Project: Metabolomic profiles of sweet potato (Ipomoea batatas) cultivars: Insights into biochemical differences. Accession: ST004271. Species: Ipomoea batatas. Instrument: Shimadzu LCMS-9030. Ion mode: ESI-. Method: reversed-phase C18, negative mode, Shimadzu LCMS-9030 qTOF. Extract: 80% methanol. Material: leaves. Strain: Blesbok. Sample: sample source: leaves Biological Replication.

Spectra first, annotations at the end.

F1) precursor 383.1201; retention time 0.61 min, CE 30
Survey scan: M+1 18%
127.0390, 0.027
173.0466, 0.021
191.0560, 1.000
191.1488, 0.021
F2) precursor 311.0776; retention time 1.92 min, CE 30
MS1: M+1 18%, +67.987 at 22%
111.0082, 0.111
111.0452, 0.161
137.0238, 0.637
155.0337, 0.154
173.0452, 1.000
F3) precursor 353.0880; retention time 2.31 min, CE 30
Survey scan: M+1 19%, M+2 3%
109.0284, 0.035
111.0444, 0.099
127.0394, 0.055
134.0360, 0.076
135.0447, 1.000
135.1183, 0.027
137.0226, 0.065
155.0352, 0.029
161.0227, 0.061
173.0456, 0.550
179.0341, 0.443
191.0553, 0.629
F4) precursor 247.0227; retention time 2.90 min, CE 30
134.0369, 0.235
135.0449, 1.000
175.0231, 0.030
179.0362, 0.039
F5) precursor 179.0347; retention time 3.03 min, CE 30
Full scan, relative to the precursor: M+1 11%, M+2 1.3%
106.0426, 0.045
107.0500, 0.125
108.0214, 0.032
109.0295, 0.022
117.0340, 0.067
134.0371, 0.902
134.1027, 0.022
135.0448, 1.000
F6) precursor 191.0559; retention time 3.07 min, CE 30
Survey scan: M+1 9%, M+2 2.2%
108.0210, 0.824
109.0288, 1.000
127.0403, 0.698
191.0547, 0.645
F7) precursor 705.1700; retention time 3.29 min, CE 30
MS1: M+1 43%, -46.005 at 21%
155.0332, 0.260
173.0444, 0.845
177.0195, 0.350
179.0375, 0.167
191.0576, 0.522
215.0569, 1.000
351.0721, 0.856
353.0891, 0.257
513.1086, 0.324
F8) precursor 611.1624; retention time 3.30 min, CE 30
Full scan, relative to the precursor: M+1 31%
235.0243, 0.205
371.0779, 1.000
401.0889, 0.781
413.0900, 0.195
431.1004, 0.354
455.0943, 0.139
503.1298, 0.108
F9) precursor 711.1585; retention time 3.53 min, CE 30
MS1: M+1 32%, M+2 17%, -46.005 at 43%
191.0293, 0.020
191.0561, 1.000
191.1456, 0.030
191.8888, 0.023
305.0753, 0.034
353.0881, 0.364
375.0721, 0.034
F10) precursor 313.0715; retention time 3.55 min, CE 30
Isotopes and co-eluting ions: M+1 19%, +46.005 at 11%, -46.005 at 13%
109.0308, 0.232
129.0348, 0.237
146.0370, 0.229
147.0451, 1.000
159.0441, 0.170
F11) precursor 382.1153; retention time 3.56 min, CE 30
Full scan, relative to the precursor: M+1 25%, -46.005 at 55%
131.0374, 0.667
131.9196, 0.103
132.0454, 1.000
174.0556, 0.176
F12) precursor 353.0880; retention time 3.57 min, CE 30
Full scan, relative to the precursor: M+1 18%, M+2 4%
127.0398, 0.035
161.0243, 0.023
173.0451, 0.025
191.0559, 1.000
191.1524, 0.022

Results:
F1 (383.1201): Ion formula C14H23O12-; adduct and structure open.
Peaks:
  191.0560 C7H11O6- (loss of C7H12O6)
F2 (311.0776): Ion formula C14H15O8-; adduct and structure open.
Peaks:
  111.0082 C5H3O3-
  111.0452 C6H7O2-
  137.0238 C7H5O3- (loss of C7H10O5)
  155.0337 C7H7O4- (loss of C7H8O4)
  173.0452 C7H9O5- (loss of C7H6O3)
F3 (353.0880): Ion formula C16H17O9-; adduct and structure open. Likely class: Cinnamic acids and derivatives.
Peaks:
  111.0444 C6H7O2-
  127.0394 C6H7O3-
  135.0447 C8H7O2-
  173.0456 C7H9O5- (loss of C9H8O4)
  179.0341 C9H7O4- (loss of C7H10O5)
  191.0553 C7H11O6- (loss of C9H6O3)
F4 (247.0227): Likely formula C9H8O4 ([M-H+HCOONa]-, ion C10H8NaO6-). Another ion of the same compound would help confirm this.
Peaks:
  134.0369 C8H6O2-•
  135.0449 C8H7O2- (loss of C2HNaO4)
F5 (179.0347): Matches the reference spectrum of Caffeic acid. Formula C9H8O4, ion [M-H]-, structure C(=CC(=O)O)c1ccc(O)c(O)c1. Stereochemistry is not determined.
Peaks:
  107.0500 C7H7O- (loss of C2O3)
  109.0295 C6H5O2- (loss of C3H2O2)
  117.0340 C8H5O- (loss of CH2O3)
  134.0371 C8H6O2-•
  135.0448 C8H7O2- (loss of CO2)
F6 (191.0559): Ion formula C7H11O6-; adduct and structure open.
Candidates, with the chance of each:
  Conduritol, OC1C=CC(O)C(O)C1O as [M+HCOO]-: 0.30
  Quinic acid, O=C(O)C1(O)CC(O)C(O)C(O)C1 as [M-H]-: 0.26
  4-hydroxymethylcyclopent-4-ene-1,2,3-triol, OCC1=CC(O)C(O)C1O as [M+HCOO]-: 0.05
  7-oxabicyclo[4.1.0]heptane-2,3,5-triol, OC1CC(O)C2OC2C1O as [M+HCOO]-: 0.03
  3,4,5-trihydroxycyclohexan-1-one, O=C1CC(O)C(O)C(O)C1 as [M+HCOO]- (in silico): 0.03
  none of these: 0.33
Peaks:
  108.0210 C6H4O2-•
  109.0288 C6H5O2- (loss of CH6O4)
  127.0403 C6H7O3- (loss of CH2O2 + H2O)
  191.0547 C7H11O6- precursor
F7 (705.1700): The ion is best explained as C27H31F2N4O16-.
Peaks:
  155.0332 C5H5N3O3-•
  173.0444 C7H9O5-
F8 (611.1624): Likely formula C27H32O16 ([M-H]-, ion C27H31O16-).
Candidates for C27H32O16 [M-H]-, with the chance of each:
  Hydroxysafflor Yellow A, O=C1C(=C(O)C=Cc2ccc(O)cc2)C(O)=C(C2OC(CO)C(O)C(O)C2O)C(=O)C1(O)C1OC(CO)C(O)C(O)C1O: 0.05
  O=C(CC(=O)c1c(O)c(C2OC(CO)C(O)C(O)C2O)c(O)c(C2OC(CO)C(O)C(O)C2O)c1O)c1ccc(O)cc1: 0.04
  O=C1CC(O)(c2ccc(O)cc2)Oc2c1c(O)c(C1OC(CO)C(O)C(O)C1O)c(O)c2C1OC(CO)C(O)C(O)C1O: 0.04
  O=C1CC(c2ccc(O)c(O)c2)Oc2c1c(O)c(C1OC(CO)C(O)C(O)C1O)c(O)c2C1OC(CO)C(O)C(O)C1O (in silico): 0.03
  none of these: 0.84
Peaks:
  235.0243 C11H7O6-
  371.0779 C19H15O8-
  401.0889 C20H17O9-
F9 (711.1585): Ion formula C34H31O17-; adduct and structure open.
Peaks:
  191.0561 C7H11O6-
  353.0881 C16H17O9-
F10 (313.0715): Ion formula C17H13O6-; adduct and structure open.
Peaks:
  129.0348 C9H5O- (loss of C8H8O5)
  146.0370 C9H6O2-•
  147.0451 C9H7O2- (loss of C8H6O4)
  159.0441 C10H7O2- (loss of C7H6O4)
F11 (382.1153): Ion formula C17H20NO9-; adduct and structure open.
Peaks:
  131.0374 C8H5NO-•
  132.0454 C8H6NO-
  174.0556 C10H8NO2-
F12 (353.0880): Ion formula C16H17O9-; adduct and structure open. Possibly formed in the source.
Peaks:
  191.0559 C7H11O6- (loss of C9H6O3)
